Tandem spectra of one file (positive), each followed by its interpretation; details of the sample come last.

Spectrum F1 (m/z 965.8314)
59.0626,4 601.5154,1 603.5302,1 880.7479,10(C60H98NO3+) 883.7679,1 905.7664,4(C58H101N2O5+) 907.7641,3(C58H101NO6+•) 930.8066,1 947.8279,1 948.7773,1 965.8208,100(C61H109N2O6+ precursor)
Result: The ion is C61H109N2O6+. Another ion of the same compound would help confirm this. Confidence 0.96. Retention 10.4 min.

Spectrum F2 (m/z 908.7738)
264.2681,1(C18H34N+) 311.2362,1(C22H31O+) 339.2927,1 561.4862,3(C36H65O4+) 563.5035,24(C36H67O4+) 575.5107,1 577.5247,1 586.5860,1 587.5010,2(C38H67O4+) 589.5087,1 609.4837,3(C40H65O4+) 611.5079,1 621.4897,1(C41H65O4+) 623.5021,3(C41H67O4+) 635.4921,2 635.5201,1(C39H71O6+) 649.5204,3(C43H69O4+) 826.6848,1 890.8348,10 891.7376,5(C58H99O6+) 908.7714,100(C58H102NO6+ precursor)
Result: Level 3: TG 55:7 | C58H98O6 | [M+NH4]+. Only the total of carbons and double bonds is known. Retention 10.2 min.

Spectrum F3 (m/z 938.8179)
203.1773,1 287.2306,1 313.2563,1 339.2897,1(C21H39O3+) 577.5278,1 591.5360,10(C38H71O4+) 603.5352,1(C39H71O4+) 605.5503,1(C39H73O4+) 614.6379,1 617.5532,4 617.5833,1(C41H77O3+) 619.5448,1(C43H71O2+) 623.5045,1(C41H67O4+) 634.6406,2(C46H82+•) 637.5170,1(C42H69O4+) 639.5330,3(C42H71O4+) 641.5421,1 641.5696,1(C39H77O6+) 643.5598,1 651.5293,3(C43H71O4+) 651.5606,1 665.5422,1 855.7448,1(C55H99O6+) 856.7433,12(C54H98NO6+) 920.8820,4 921.7682,2 921.8132,4(C60H107NO5+•) 935.9000,1 938.8202,100(C60H108NO6+ precursor)
Result: The ion is best explained as C60H108NO6+. Retention 10.5 min.

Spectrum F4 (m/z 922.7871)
203.1790,4(C15H23+) 269.2268,4(C20H29+) 287.2375,6(C20H31O+) 313.2570,4 337.2747,5(C21H37O3+) 339.2900,7(C21H39O3+) 575.5045,18(C37H67O4+) 599.5038,5(C39H67O4+) 601.5198,62(C39H69O4+) 603.5349,19(C39H71O4+) 623.5049,30(C41H67O4+) 625.5204,31(C41H69O4+) 627.5349,2 649.5207,16(C43H69O4+) 651.5361,2 887.7502,4(C59H99O5+) 905.7640,36(C59H101O6+) 919.8390,3 922.7880,100(C59H104NO6+ precursor)
Result: Level 3: TG 56:7 | C59H100O6 | [M+NH4]+. Retention 10.2 min.

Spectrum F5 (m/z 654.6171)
161.1330,3 369.3506,100(C27H45+) 525.1777,6 581.2459,27 637.3079,72 654.6207,37(C44H80NO2+ precursor)
Result: [M+NH4]+ of CE 17:1, C44H76O2 (rule-based lipid annotation). Retention 10.9 min.

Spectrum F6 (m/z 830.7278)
261.2209,1(C18H29O+) 263.2386,1 311.2574,1(C19H35O3+) 337.2714,1(C21H37O3+) 507.4329,1 509.4560,1(C32H61O4+) 531.4430,3(C34H59O4+) 533.4536,12(C34H61O4+) 535.4727,12(C34H63O4+) 537.4929,1 545.4594,3(C35H61O4+) 547.4694,2(C35H63O4+) 549.4887,1(C35H65O4+) 550.5490,1 557.4564,2(C36H61O4+) 559.4730,7(C36H63O4+) 561.4890,2(C36H65O4+) 571.4745,6(C37H63O4+) 573.4894,7(C37H65O4+) 575.5008,2(C37H67O4+) 585.4924,4 587.5139,2 599.5023,3(C39H67O4+) 601.5179,3(C39H69O4+) 795.6976,1 812.7863,1 813.7009,7(C52H93O6+) 830.7280,100(C52H96NO6+ precursor)
Result: The ion is C52H96NO6+. Likely class: Glycerolipids. Confidence 0.99. Retention 9.8 min.

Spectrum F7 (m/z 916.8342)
59.0633,1 88.1129,13 264.2729,1 601.5195,1(C39H69O4+) 603.5342,8(C39H71O4+) 605.5515,22(C39H73O4+) 612.6035,1 615.5001,1 856.7466,1 899.7731,5 916.8287,100(C58H110NO6+ precursor)
Result: The ion is C58H110NO6+. Likely class: Glycerolipids. Confidence 0.95. Retention 10.2 min.

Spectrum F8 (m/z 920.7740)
201.1626,1 203.1778,1(C15H23+) 267.2086,1(C20H27+) 269.2253,2(C20H29+) 285.2204,2(C20H29O+) 287.2361,2(C20H31O+) 311.2379,1(C22H31O+) 313.2587,2 337.2725,4(C21H37O3+) 339.2890,4(C21H39O3+) 573.4869,7(C37H65O4+) 575.5031,16(C37H67O4+) 597.4848,2(C39H65O4+) 599.5031,31(C39H67O4+) 601.5186,28(C39H69O4+) 619.5322,1 621.4882,13(C41H65O4+) 623.5027,19(C41H67O4+) 625.5190,10(C41H69O4+) 647.5023,6(C43H67O4+) 649.5216,3(C43H69O4+) 885.7353,2(C59H97O5+) 903.7443,24(C59H99O6+) 917.8280,2 920.7695,100(C59H102NO6+ precursor)
Result: [M+NH4]+ of TG 56:8, C59H98O6 (rule-based lipid annotation). Sum composition; the individual chains are not resolved. Retention 10.0 min.

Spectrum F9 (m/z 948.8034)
88.1135,1 203.1795,1(C15H23+) 269.2254,1(C20H29+) 287.2372,1(C20H31O+) 311.2389,1 339.2875,1(C21H39O3+) 341.3044,2(C21H41O3+) 601.5133,2 603.5333,14(C39H71O4+) 625.5229,1 627.5345,14(C41H71O4+) 629.5529,1 647.5023,4(C43H67O4+) 649.5244,3(C39H71NO6+•) 651.5344,3(C43H71O4+) 930.8986,1 931.7769,5(C61H103O6+) 948.8032,100(C61H106NO6+ precursor)
Result: The ion is C61H106NO6+. Confidence 1.00. Retention 10.4 min.

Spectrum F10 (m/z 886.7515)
551.5001,1(C35H67O4+) 573.4828,2(C37H65O4+) 575.5051,29(C37H67O4+) 577.5189,26(C37H69O4+) 599.5032,4(C39H67O4+) 601.5142,2(C39H69O4+) 601.5351,1(C36H73O6+) 602.5376,1 603.5396,1 613.4889,2 851.7033,2 869.7286,14 886.7468,100(C55H100NO7+ precursor)
Result: Tentative composition C55H100NO7+. Retention 9.8 min.

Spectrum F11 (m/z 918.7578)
269.2254,1 285.2235,1 287.2363,1 311.2388,2 337.2734,2(C21H37O3+) 339.2882,1(C21H39O3+) 571.4734,1(C37H63O4+) 573.4882,21(C37H65O4+) 595.4714,1 597.4877,13(C39H65O4+) 599.5034,9(C39H67O4+) 601.5186,1(C39H69O4+) 603.5350,2(C39H71O4+) 605.5533,1 617.5182,1 619.4734,1(C41H63O4+) 619.5295,3(C39H71O5+) 621.4871,8(C41H65O4+) 623.5011,6(C41H67O4+) 625.5206,2 645.4880,1(C43H65O4+) 647.5036,6(C43H67O4+) 883.7300,1 901.7325,12(C59H97O6+) 915.8220,1 918.7560,100(C59H100NO6+ precursor)
Result: Level 3: TG 56:9 | C59H96O6 | [M+NH4]+. Retention 9.9 min.

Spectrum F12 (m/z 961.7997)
59.0624,3 370.3526,1 597.4922,1 599.5278,1 601.5122,1 623.5216,1(C38H71O6+) 662.5944,1 876.7182,13(C60H94NO3+) 901.6725,1 901.7249,12(C59H97O6+) 903.6866,1 903.7410,8(C59H99O6+) 917.7198,1 926.7882,2(C61H102N2O4+•) 944.8094,2 944.8630,1 950.7347,1 961.7975,100(C61H105N2O6+ precursor)
Result: The ion is C61H105N2O6+. Another ion of the same compound would help confirm this. Confidence 0.94. Retention 10.0 min.

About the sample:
Run type: pooled QC
Method: positive mode QTOF lipidomics
Project: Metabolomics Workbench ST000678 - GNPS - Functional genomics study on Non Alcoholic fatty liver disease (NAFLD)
